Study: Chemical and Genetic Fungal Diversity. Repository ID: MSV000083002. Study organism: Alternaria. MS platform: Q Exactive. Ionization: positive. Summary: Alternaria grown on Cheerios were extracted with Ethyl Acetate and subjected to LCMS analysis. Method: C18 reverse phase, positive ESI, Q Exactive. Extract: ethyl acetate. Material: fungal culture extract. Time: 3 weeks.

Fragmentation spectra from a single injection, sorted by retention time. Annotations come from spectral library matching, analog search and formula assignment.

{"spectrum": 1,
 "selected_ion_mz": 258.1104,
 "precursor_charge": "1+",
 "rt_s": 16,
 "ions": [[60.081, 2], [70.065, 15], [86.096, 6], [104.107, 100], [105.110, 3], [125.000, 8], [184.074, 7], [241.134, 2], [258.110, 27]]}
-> C8H21NO6P, seen as [M]+. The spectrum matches Glycero-3-phosphocholine, C[N+](C)(C)CCOP(=O)(O)OCC(O)CO (MSI level 2). Regioisomers cannot be ruled out by MS2. (Glycerophospholipids).
Peak assignments: 60.081 = C3H10N+; 86.096 = C5H12N+; 104.107 = C5H14NO+; 125.000 = C2H6O4P+; 184.074 = C5H15NO4P+ (C3H6O2 lost); 258.110 = C8H21NO6P+ precursor

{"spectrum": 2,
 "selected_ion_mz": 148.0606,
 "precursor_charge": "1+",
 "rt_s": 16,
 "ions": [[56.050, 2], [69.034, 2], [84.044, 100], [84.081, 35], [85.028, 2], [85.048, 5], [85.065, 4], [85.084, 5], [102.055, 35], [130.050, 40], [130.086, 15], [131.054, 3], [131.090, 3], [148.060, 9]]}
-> Best structure, with high confidence: glutamic acid, NC(CCC(=O)O)C(=O)O (C5H9NO4, [M+H]+). Likely class: Carboxylic acids and derivatives. (p = 0.98).
Structure candidates for C5H9NO4 [M+H]+, most likely first: glutamic acid, NC(CCC(=O)O)C(=O)O 0.98; other 0.02
Peak assignments: 84.044 = C4H6NO+ (CH2O2 + H2O lost); 102.055 = C4H8NO2+ (CH2O2 lost); 130.050 = C5H8NO3+ (H2O lost); 148.060 = C5H10NO4+ precursor

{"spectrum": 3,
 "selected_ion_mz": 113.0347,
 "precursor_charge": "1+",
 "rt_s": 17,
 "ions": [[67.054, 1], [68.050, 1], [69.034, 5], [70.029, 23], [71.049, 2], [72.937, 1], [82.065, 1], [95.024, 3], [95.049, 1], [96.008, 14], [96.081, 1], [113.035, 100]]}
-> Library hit: Uracil; C4H4N2O2; [M+H]+; O=c1cc[nH]c(=O)[nH]1. A positional isomer or stereoisomer could give the same spectrum. Belongs to Organoheterocyclic compounds / Diazines.
Peak assignments: 70.029 = C3H4NO+ (HNCO lost); 95.024 = C4H3N2O+ (H2O lost); 96.008 = C4H2NO2+ (NH3 lost); 113.035 = C4H5N2O2+ precursor

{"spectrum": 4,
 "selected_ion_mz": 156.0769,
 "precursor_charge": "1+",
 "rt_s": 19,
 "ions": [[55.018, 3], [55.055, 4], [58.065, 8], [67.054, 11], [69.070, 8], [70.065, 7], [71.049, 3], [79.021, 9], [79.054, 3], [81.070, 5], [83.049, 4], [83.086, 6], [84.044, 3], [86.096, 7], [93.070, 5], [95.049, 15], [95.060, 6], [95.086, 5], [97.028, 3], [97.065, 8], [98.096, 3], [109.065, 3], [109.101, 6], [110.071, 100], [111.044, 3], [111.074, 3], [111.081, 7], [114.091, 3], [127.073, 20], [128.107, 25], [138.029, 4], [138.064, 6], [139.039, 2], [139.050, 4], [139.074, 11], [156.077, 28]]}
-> C6H10N3O2+; most likely C6H9N3O2 as [M+H]+. No structure assigned. (p = 0.96).
Structure candidates for C6H9N3O2 [M+H]+, most likely first: histidine, NC(Cc1c[nH]cn1)C(=O)O 0.47; other 0.53
Peak assignments: 55.055 = C4H7+; 58.065 = C3H8N+ (C3H2N2O2 lost); 67.054 = C5H7+ (CH3N3O2 lost); 69.070 = C5H9+ (CHN3O2 lost); 70.065 = C4H8N+ (C2H2N2O2 lost); 95.060 = C5H7N2+ (CH3NO2 lost); 110.071 = C5H8N3+ (CH2O2 lost); 139.074 = C6H9N3O+•; 156.077 = C6H10N3O2+ precursor

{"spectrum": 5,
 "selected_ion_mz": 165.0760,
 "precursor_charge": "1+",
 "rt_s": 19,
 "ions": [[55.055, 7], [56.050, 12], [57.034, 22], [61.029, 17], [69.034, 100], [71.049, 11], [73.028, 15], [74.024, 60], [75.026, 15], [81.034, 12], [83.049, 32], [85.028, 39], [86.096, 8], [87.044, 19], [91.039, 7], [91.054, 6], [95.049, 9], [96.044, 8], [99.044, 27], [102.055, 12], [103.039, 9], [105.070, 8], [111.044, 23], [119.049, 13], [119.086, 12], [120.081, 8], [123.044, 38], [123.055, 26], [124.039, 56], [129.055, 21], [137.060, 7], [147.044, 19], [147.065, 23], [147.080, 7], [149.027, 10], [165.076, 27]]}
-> The ion is C6H13O5+. (p = 1.00).
Structure candidates, most likely first: Mannitol, OCC(O)C(O)C(O)C(O)CO as [M+H-H2O]+ 0.09; 1,5-anhydro-glucitol, OCC1OCC(O)C(O)C1O as [M+H]+ 0.09; 2-[(1R)-1,2-dihydroxyethyl]oxolane-3,4-diol, OCC(O)C1OCC(O)C1O as [M+H]+ 0.07; 3,4,5-trihydroxy-2-(hydroxymethyl)pentanal, O=CC(CO)C(O)C(O)CO as [M+H]+ 0.05; other 0.70
Peak assignments: 55.055 = C4H7+; 57.034 = C3H5O+; 61.029 = C2H5O2+; 69.034 = C4H5O+ (C2H8O4 lost); 71.049 = C4H7O+ (C2H6O4 lost); 73.028 = C3H5O2+ (C3H8O3 lost); 81.034 = C5H5O+ (CH8O4 lost); 83.049 = C5H7O+ (CH6O4 lost); 85.028 = C4H5O2+ (C2H8O3 lost); 87.044 = C4H7O2+ (C2H6O3 lost); 91.039 = C3H7O3+ (C3H6O2 lost); 99.044 = C5H7O2+ (CH6O3 lost); 103.039 = C4H7O3+ (C2H6O2 lost); 111.044 = C6H7O2+ (3 H2O lost); 129.055 = C6H9O3+ (2 H2O lost); 147.065 = C6H11O4+ (H2O lost); 165.076 = C6H13O5+ precursor

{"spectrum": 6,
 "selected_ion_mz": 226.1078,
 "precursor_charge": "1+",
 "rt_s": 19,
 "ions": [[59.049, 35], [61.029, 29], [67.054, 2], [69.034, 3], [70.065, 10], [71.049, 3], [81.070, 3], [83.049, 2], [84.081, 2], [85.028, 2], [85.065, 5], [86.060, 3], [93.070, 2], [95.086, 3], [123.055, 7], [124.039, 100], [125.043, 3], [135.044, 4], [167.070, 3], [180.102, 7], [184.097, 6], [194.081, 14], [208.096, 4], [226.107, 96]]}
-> C11H16NO4+; most likely C11H15NO4 as [M+H]+. No structure assigned. (p = 0.84).
Peak assignments: 59.049 = C3H7O+; 61.029 = C2H5O2+; 70.065 = C4H8N+; 85.065 = C5H9O+; 124.039 = C6H6NO2+; 180.102 = C10H14NO2+ (CH2O2 lost); 184.097 = C9H14NO3+ (C2H2O lost); 194.081 = C10H12NO3+ (CH4O lost); 208.096 = C11H14NO3+ (H2O lost); 226.107 = C11H16NO4+ precursor

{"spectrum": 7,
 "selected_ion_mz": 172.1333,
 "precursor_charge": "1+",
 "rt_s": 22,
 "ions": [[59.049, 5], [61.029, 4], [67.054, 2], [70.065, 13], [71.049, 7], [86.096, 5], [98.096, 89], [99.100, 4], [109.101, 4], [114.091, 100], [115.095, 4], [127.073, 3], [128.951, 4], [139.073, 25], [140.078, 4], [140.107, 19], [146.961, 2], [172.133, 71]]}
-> Ion formula probably C9H18NO2+. (p = 0.84).
Peak assignments: 59.049 = C3H7O+; 61.029 = C2H5O2+; 70.065 = C4H8N+; 71.049 = C4H7O+; 86.096 = C5H12N+ (C4H6O2 lost); 98.096 = C6H12N+ (C3H6O2 lost); 114.091 = C6H12NO+ (C3H6O lost); 140.107 = C8H14NO+ (CH4O lost); 172.133 = C9H18NO2+ precursor

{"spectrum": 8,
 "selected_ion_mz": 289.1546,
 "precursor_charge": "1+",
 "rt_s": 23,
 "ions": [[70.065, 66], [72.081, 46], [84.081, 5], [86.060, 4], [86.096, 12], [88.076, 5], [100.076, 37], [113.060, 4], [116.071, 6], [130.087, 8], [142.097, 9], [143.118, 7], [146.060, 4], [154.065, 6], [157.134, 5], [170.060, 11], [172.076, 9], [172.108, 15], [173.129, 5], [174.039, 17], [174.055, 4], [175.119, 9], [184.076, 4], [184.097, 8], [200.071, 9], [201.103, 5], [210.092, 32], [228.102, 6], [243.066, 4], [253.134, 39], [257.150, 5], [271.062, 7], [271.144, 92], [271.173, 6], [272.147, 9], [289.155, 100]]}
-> C16H21N2O3+; most likely C16H20N2O3 as [M+H]+. No structure assigned. (p = 0.90).
Peak assignments: 70.065 = C4H8N+; 72.081 = C4H10N+; 84.081 = C5H10N+; 86.096 = C5H12N+; 88.076 = C4H10NO+; 100.076 = C5H10NO+; 113.060 = C6H9O2+; 116.071 = C5H10NO2+; 130.087 = C6H12NO2+; 143.118 = C7H15N2O+; 146.060 = C9H8NO+; 154.065 = C11H8N+; 157.134 = C8H17N2O+; 170.060 = C11H8NO+; 172.076 = C11H10NO+; 173.129 = C8H17N2O2+; 184.076 = C12H10NO+; 184.097 = C9H14NO3+; 200.071 = C12H10NO2+ (C4H11NO lost); 201.103 = C12H13N2O+ (C4H8O2 lost); 210.092 = C14H12NO+ (C2H9NO2 lost); 228.102 = C14H14NO2+ (C2H7NO lost); 253.134 = C16H17N2O+ (2 H2O lost); 271.144 = C16H19N2O2+ (H2O lost); 289.155 = C16H21N2O3+ precursor

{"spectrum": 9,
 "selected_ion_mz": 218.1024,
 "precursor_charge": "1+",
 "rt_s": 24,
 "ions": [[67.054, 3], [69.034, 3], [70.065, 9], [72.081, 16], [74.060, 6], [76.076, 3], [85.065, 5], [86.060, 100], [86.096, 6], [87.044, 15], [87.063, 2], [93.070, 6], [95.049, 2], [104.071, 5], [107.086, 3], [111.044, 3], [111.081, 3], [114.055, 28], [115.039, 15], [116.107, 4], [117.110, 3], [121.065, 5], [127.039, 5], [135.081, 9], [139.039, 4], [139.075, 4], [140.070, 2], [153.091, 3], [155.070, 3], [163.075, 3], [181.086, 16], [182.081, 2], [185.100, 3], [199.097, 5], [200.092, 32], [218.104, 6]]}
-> C9H16NO5+; most likely C9H15NO5 as [M+H]+. No structure assigned. Likely class: Carboxylic acids and derivatives. (p = 0.98).
Peak assignments: 70.065 = C4H8N+; 72.081 = C4H10N+; 74.060 = C3H8NO+; 85.065 = C5H9O+; 86.060 = C4H8NO+; 86.096 = C5H12N+; 87.044 = C4H7O2+; 93.070 = C7H9+; 104.071 = C4H10NO2+; 114.055 = C5H8NO2+; 115.039 = C5H7O3+; 121.065 = C8H9O+ (CH7NO4 lost); 127.039 = C6H7O3+ (C3H9NO2 lost); 139.039 = C7H7O3+ (C2H9NO2 lost); 200.092 = C9H14NO4+ (H2O lost); 218.104 = C9H16NO5+ precursor

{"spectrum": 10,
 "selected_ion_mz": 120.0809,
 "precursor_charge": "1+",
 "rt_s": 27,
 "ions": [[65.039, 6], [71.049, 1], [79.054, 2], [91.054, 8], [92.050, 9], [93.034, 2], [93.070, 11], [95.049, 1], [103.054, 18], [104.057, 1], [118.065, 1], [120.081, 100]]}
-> The ion is C8H10N+. (p = 1.00).
Peak assignments: 65.039 = C5H5+ (C3H5N lost); 79.054 = C6H7+ (C2H3N lost); 91.054 = C7H7+ (CH3N lost); 92.050 = C6H6N+ (C2H4 lost); 93.070 = C7H9+ (HCN lost); 103.054 = C8H7+ (NH3 lost); 120.081 = C8H10N+ precursor

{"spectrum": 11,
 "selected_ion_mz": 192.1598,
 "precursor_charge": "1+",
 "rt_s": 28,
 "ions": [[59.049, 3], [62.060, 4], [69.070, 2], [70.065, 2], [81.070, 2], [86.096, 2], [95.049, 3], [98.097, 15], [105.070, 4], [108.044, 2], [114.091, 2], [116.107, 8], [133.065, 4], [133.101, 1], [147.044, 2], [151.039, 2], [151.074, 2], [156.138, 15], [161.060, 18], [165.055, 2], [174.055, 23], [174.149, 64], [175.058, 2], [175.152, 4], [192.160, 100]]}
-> C9H22NO3+; most likely C9H21NO3 as [M+H]+. No structure assigned. (p = 0.96).
Structure candidates for C9H21NO3 [M+H]+, most likely first: Triisopropanolamine, CC(O)CN(CC(C)O)CC(C)O 0.25; 1-[2-hydroxypropan-2-yl(1-hydroxypropyl)amino]propan-1-ol, CCC(O)N(C(O)CC)C(C)(C)O 0.04; other 0.71
Peak assignments: 59.049 = C3H7O+; 62.060 = C2H8NO+; 95.049 = C6H7O+ (C3H15NO2 lost); 98.097 = C6H12N+ (C3H10O3 lost); 105.070 = C8H9+ (CH13NO3 lost); 116.107 = C6H14NO+ (C3H8O2 lost); 156.138 = C9H18NO+ (2 H2O lost); 174.149 = C9H20NO2+ (H2O lost); 192.160 = C9H22NO3+ precursor

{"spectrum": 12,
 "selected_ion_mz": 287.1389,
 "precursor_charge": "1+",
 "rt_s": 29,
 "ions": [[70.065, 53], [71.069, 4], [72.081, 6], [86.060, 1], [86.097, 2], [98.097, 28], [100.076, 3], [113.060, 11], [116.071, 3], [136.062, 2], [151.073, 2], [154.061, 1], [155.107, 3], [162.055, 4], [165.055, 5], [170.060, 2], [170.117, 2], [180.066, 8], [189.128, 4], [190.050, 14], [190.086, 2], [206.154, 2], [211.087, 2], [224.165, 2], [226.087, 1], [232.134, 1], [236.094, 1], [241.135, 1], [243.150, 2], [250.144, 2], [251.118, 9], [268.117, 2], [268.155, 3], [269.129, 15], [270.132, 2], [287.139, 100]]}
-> C16H19N2O3+; most likely C16H18N2O3 as [M+H]+. No structure assigned. (p = 0.82).
Peak assignments: 70.065 = C4H8N+; 72.081 = C4H10N+; 98.097 = C6H12N+; 100.076 = C5H10NO+; 113.060 = C6H9O2+; 116.071 = C5H10NO2+; 155.107 = C9H15O2+; 162.055 = C9H8NO2+; 165.055 = C9H9O3+; 180.066 = C9H10NO3+; 189.128 = C13H17O+ (C3H2N2O2 lost); 190.050 = C10H8NO3+ (C6H11N lost); 190.086 = C11H12NO2+ (C5H7NO lost); 243.150 = C15H19N2O+ (CO2 lost); 251.118 = C16H15N2O+ (2 H2O lost); 269.129 = C16H17N2O2+ (H2O lost); 287.139 = C16H19N2O3+ precursor
